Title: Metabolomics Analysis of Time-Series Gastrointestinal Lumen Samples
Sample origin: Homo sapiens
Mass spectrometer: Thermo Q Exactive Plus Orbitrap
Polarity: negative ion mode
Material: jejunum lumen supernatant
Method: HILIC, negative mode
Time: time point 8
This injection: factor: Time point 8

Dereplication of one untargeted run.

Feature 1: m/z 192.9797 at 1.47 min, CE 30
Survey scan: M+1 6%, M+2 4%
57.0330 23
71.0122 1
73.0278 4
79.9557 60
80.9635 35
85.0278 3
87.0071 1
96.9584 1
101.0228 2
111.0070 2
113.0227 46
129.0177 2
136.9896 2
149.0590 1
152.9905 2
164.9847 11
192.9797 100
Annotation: Ion C5H5O6S-, likely [M-H]- of C5H6O6S; structure open. Confidence 0.97.
Peaks: 192.9797 precursor; 164.9847 C4H5O5S- loss of CO; 113.0227 C5H5O3- loss of SO3; 85.0278 C4H5O2-; 80.9635 HO3S-; 73.0278 C3H5O2-; 57.0330 C3H5O-

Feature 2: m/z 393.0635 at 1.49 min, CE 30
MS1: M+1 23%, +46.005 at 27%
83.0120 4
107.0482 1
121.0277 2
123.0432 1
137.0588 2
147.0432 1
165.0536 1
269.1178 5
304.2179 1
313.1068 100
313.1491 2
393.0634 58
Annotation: Ion C18H17O8S-, likely [M-H]- of C18H18O8S; structure open. Confidence 0.95.
Peaks: 393.0634 precursor; 313.1068 C18H17O5- loss of SO3; 269.1178 C17H17O3-

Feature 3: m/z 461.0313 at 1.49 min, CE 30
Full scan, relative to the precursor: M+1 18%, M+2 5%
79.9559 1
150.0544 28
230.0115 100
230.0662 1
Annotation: The ion is C16H17N2O10S2-. Confidence 0.99.
Peaks: 150.0544 C8H8NO2-

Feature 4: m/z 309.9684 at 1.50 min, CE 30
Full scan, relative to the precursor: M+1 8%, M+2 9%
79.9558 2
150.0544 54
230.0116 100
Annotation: Ion C8H8NO8S2-, likely [M-H]- of C8H9NO8S2; structure open. Confidence 0.98.
Peaks: 230.0116 C8H8NO5S- loss of SO3; 150.0544 C8H8NO2-

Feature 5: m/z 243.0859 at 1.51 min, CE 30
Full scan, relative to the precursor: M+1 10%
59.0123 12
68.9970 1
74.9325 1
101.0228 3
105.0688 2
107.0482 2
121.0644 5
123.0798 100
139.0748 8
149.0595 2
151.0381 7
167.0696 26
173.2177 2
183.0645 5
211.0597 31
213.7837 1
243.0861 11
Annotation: Ion C11H15O6-, likely [M-H]- of C11H16O6; structure open. Likely class: Carboxylic acids and derivatives. Confidence 0.99.
Possible structures for C11H16O6 [M-H]- (probability): COC(=O)C1C(CC(=O)O)CCC1CC(=O)O, p=6%; 1-(2-methoxy-2-oxoethyl)cyclohexane-1,2-dicarboxylic acid, COC(=O)CC1(C(=O)O)CCCCC1C(=O)O, p=4%; something else, p=90%
Peaks: 243.0861 precursor; 211.0597 C10H11O5- loss of CH4O; 183.0645 C9H11O4- loss of C2H4O2; 167.0696 C9H11O3- loss of C2H4O3; 151.0381 C8H7O3- loss of C3H8O3; 139.0748 C8H11O2-; 123.0798 C8H11O-; 121.0644 C8H9O-; 59.0123 C2H3O2-

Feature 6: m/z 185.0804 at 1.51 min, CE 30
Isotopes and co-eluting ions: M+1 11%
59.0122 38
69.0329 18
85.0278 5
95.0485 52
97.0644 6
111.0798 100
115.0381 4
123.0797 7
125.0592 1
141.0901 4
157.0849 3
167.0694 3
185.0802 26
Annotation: Formula only (level 4): C9H14O4, [M-H]-.
Peaks: 185.0802 precursor; 123.0797 C8H11O- loss of CH2O3; 115.0381 C5H7O3- loss of C4H6O; 111.0798 C7H11O- loss of C2H2O3; 97.0644 C6H9O- loss of C3H4O3; 95.0485 C6H7O- loss of C3H6O3; 85.0278 C4H5O2-; 69.0329 C4H5O-; 59.0122 C2H3O2-

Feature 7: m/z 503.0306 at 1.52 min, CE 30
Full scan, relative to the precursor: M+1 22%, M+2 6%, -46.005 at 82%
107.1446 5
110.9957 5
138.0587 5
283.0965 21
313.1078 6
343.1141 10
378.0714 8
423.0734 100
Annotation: The ion is C19H19O12S2-. Confidence 0.99.
Peaks: 423.0734 C19H19O9S- loss of SO3

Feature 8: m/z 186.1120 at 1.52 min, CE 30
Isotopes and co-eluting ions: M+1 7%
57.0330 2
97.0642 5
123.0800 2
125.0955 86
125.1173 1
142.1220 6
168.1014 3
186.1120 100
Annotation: The ion is C9H16NO3-. Confidence 1.00.
Peaks: 186.1120 precursor; 142.1220 C8H16NO- loss of CO2; 125.0955 C8H13O- loss of CH3NO2; 97.0642 C6H9O- loss of C3H7NO2

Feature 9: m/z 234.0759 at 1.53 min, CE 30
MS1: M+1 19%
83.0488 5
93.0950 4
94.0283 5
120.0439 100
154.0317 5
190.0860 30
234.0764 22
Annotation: Formula only (level 4): C12H13NO4, [M-H]-.
Peaks: 234.0764 precursor; 190.0860 C11H12NO2- loss of CO2; 120.0439 C7H6NO-; 94.0283 C5H4NO-; 83.0488 C5H7O-

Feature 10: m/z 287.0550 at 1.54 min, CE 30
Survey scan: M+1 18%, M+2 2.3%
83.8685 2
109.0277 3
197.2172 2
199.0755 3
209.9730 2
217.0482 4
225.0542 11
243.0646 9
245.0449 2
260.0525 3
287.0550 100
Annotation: Ion C15H11O6-, likely [M-H]- of C15H12O6; structure open. Confidence 0.94.
Possible structures for C15H12O6 [M-H]- (probability): 5,5'-Methylenedisalicylic acid, O=C(O)c1cc(Cc2ccc(O)c(C(=O)O)c2)ccc1O, p=11%; something else, p=89%
Peaks: 287.0550 precursor; 245.0449 C13H9O5- loss of C2H2O; 243.0646 C14H11O4- loss of CO2; 225.0542 C14H9O3- loss of CH2O3; 217.0482 C12H9O4- loss of C3H2O2; 199.0755 C13H11O2- loss of C2O4; 109.0277 C6H5O2-

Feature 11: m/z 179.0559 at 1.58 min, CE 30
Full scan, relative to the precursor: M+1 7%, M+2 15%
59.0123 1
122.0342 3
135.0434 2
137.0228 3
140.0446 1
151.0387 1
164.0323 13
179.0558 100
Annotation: Ion C7H7N4O2-, likely [M-H]- of C7H8N4O2; structure open. Confidence 0.90.
Possible structures for C7H8N4O2 [M-H]- (probability): Theophylline, Cn1c(=O)c2[nH]cnc2n(C)c1=O, p=23%; 1,9-dimethyl-7H-purine-6,8-dione, Cn1cnc2c([nH]c(=O)n2C)c1=O, p=8%; Paraxanthine, Cn1c(O)nc2ncn(C)c2c1=O, p=6%; 1,7-dimethyl-9H-purine-6,8-dione, Cn1cnc2[nH]c(=O)n(C)c2c1=O, p=4%; something else, p=59%
Peaks: 179.0558 precursor; 140.0446 C5H6N3O2- loss of C2HN; 122.0342 C5H4N3O- loss of C2H3NO; 59.0123 C2H3O2-

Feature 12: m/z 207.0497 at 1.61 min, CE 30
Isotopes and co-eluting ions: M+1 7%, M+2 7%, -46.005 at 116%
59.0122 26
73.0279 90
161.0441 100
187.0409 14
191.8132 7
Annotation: The ion is C7H11O7-. Confidence 0.95.
Peaks: 161.0441 C6H9O5- loss of CH2O2; 73.0279 C3H5O2-; 59.0122 C2H3O2-

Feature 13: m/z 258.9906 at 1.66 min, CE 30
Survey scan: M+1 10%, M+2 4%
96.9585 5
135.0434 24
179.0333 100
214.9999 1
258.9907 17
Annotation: Ion C9H7O7S-, likely [M-H]- of C9H8O7S; structure open. Confidence 1.00.
Peaks: 258.9907 precursor; 179.0333 C9H7O4- loss of SO3; 135.0434 C8H7O2-; 96.9585 HO4S-

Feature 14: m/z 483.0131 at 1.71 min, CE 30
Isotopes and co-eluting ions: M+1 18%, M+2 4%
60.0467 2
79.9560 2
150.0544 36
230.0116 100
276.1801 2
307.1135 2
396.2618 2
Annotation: The ion is C16H16N2NaO10S2-. This ion alone may not settle the call. Confidence 0.97.
Peaks: 150.0544 C8H8NO2-

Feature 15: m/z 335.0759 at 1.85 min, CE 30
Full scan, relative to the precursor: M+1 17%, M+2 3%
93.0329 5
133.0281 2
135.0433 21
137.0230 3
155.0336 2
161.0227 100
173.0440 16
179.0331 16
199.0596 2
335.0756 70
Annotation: Ion C16H15O8-, likely [M-H]- of C16H16O8; structure open. Likely class: Cinnamic acids and derivatives. Confidence 0.87.
Possible structures for C16H16O8 [M-H]- (probability): 3-Caffeoylquinic acid lactone, O=C(C=Cc1ccc(O)c(O)c1)OC1CC2(O)CC(OC2=O)C1O, p=10%; 4-Caffeoyl-1,5-quinide, O=C(C=Cc1ccc(O)c(O)c1)OC1C(O)CC2(O)CC1OC2=O, p=9%; 4-o-caffeoylshikimic acid, O=C(C=Cc1ccc(O)c(O)c1)OC1C(O)C=C(C(=O)O)CC1O, p=4%; Dactylifric acid, O=C(C=Cc1ccc(O)c(O)c1)OC1C=C(C(=O)O)CC(O)C1O, p=4%; O=C(C=Cc1ccc(O)c(O)c1)OC1CC2(O)CC(O)C1OC2=O, p=3%; something else, p=70%
Peaks: 335.0756 precursor; 179.0331 C9H7O4-; 173.0440 C7H9O5-; 161.0227 C9H5O3-; 135.0433 C8H7O2-; 93.0329 C6H5O-

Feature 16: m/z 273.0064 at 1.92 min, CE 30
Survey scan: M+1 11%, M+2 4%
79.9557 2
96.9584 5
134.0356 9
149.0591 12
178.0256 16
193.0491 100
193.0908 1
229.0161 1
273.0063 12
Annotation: Ion C10H9O7S-, likely [M-H]- of C10H10O7S; structure open. Confidence 1.00.
Possible structures for C10H10O7S [M-H]- (probability): ferulic acid 4-sulfate, COc1cc(C=CC(=O)O)ccc1OS(=O)(=O)O, p=48%; Isoferulic acid 3-sulfate, COc1ccc(C=CC(=O)O)cc1OS(=O)(=O)O, p=9%; something else, p=43%
Peaks: 273.0063 precursor; 193.0491 C10H9O4- loss of SO3; 149.0591 C9H9O2-; 96.9584 HO4S-

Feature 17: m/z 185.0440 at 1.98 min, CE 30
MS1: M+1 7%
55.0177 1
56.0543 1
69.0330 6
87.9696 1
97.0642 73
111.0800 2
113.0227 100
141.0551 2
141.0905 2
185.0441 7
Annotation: Ion C8H9O5-, likely [M-H]- of C8H10O5; structure open. Confidence 0.85.
Possible structures for C8H10O5 [M-H]- (probability): 3-(2,6-dioxooxan-3-yl)propanoic acid, O=C(O)CCC1CCC(=O)OC1=O, p=16%; something else, p=84%
Peaks: 185.0441 precursor; 113.0227 C5H5O3- loss of C3H4O2; 97.0642 C6H9O- loss of C2O4; 69.0330 C4H5O-

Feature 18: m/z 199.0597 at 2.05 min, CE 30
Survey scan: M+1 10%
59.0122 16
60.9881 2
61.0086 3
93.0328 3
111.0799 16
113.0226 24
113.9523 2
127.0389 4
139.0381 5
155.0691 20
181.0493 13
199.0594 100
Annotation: The ion is C9H11O5-. Confidence 0.91.
Peaks: 199.0594 precursor; 181.0493 C9H9O4- loss of H2O; 155.0691 C8H11O3- loss of CO2; 139.0381 C7H7O3- loss of C2H4O2; 127.0389 C6H7O3- loss of C3H4O2; 113.0226 C5H5O3- loss of C4H6O2; 111.0799 C7H11O- loss of C2O4; 93.0328 C6H5O-; 59.0122 C2H3O2-
